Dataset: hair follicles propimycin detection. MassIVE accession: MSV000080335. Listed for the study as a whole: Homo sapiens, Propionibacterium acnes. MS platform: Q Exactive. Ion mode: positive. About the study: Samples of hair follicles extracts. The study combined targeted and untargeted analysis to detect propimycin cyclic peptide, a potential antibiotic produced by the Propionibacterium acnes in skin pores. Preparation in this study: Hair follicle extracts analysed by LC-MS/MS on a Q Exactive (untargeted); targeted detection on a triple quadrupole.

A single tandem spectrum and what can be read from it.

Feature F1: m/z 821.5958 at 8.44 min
[[821.596, 100] = precursor,[281.251, 1],[121.102, 1],[109.102, 1],[97.102, 1] = C7H13+,[95.086, 1] = C7H11+,[89.060, 1] = C4H9O2+,[83.086, 1] = C6H11+,[81.071, 1] = C6H9+]

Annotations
F1 (821.5958): Ion C42H86NaO13+, likely [M+Na]+ of C42H86O13; structure open. Another ion of the same compound would help confirm this.
